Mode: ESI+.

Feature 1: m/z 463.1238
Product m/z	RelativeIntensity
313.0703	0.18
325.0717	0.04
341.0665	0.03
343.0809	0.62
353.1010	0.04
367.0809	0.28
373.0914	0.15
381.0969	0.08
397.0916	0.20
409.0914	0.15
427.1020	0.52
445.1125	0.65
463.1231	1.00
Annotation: The ion is C22H23O11+. Likely class: Flavonoids. Estimated probability 1.00. Retention 287 s.

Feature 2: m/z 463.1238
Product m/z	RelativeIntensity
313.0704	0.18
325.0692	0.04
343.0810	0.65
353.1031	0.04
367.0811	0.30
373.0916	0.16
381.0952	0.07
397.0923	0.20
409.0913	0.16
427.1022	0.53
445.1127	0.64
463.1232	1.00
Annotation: The ion is C22H23O11+. Likely class: Flavonoids. Estimated probability 1.00. Retention 288 s.

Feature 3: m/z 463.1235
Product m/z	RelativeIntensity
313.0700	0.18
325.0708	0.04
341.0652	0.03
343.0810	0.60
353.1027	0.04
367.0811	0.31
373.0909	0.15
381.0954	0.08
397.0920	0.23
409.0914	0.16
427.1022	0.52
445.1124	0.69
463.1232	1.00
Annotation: The ion is C22H23O11+. Likely class: Flavonoids. Estimated probability 1.00. Retention 288 s.

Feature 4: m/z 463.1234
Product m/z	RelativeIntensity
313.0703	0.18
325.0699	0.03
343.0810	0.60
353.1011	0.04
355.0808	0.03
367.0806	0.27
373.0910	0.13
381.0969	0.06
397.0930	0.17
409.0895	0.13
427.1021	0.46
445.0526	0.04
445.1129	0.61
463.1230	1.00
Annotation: The ion is C22H23O11+. Likely class: Flavonoids. Estimated probability 1.00. Retention 289 s.

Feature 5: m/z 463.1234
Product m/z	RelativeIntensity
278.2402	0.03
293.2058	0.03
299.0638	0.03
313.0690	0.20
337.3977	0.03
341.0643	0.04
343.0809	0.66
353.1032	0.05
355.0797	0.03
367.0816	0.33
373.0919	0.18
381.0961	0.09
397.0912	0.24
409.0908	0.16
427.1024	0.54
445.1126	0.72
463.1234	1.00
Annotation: The ion is C22H23O11+. Likely class: Flavonoids. Estimated probability 1.00. Retention 290 s.

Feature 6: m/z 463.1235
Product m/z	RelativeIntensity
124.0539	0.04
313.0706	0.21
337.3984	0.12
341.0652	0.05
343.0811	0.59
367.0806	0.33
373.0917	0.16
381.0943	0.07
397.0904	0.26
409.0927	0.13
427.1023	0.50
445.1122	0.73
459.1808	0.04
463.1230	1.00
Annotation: The ion is C22H23O11+. Likely class: Flavonoids. Estimated probability 1.00. Retention 290 s.

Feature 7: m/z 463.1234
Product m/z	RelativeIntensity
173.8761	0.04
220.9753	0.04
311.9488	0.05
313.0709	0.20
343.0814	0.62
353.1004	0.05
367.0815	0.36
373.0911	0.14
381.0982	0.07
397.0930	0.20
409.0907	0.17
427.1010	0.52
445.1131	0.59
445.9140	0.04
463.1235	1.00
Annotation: The ion is C22H23O11+. Likely class: Flavonoids. Estimated probability 1.00. Retention 291 s.

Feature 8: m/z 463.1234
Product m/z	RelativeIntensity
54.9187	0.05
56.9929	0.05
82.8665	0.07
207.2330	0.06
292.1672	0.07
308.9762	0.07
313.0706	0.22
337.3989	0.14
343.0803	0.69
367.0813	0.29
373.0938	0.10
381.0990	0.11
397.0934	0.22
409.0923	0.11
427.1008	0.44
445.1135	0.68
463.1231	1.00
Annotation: The ion is C22H23O11+. Likely class: Flavonoids. Estimated probability 1.00. Retention 292 s.

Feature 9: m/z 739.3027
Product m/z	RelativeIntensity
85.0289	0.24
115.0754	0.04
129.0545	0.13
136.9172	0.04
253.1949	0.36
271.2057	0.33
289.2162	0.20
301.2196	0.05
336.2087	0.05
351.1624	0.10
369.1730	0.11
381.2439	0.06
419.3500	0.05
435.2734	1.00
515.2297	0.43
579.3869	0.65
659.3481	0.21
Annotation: Formula only (level 4): ion C32H56N2O11PS2+; adduct uncertain. Retention 302 s.

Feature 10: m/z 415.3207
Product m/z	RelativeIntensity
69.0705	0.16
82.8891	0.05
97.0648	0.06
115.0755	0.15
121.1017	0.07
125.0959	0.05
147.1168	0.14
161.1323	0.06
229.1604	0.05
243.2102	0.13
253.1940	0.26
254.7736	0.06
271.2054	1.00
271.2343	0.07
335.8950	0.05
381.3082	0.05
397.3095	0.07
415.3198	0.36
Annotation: The ion is C27H43O3+. Likely class: Prenol lipids. Estimated probability 1.00. Retention 313 s.

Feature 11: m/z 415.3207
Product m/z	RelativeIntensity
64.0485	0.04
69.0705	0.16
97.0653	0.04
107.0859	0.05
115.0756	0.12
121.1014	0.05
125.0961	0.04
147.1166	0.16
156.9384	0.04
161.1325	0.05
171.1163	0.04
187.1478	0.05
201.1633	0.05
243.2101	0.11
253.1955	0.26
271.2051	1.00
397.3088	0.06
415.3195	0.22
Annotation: The ion is C27H43O3+. Likely class: Prenol lipids. Estimated probability 1.00. Retention 314 s.

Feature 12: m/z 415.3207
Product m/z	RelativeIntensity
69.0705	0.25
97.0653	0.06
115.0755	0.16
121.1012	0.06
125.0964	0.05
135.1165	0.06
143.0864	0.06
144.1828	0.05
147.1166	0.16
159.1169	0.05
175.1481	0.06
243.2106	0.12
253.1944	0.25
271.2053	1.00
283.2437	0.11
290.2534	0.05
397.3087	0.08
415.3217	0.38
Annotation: The ion is C27H43O3+. Likely class: Prenol lipids. Estimated probability 1.00. Retention 314 s.

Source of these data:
Organism or sample type: Ochna multiflora
Instrument: Orbitrap Fusion
Sample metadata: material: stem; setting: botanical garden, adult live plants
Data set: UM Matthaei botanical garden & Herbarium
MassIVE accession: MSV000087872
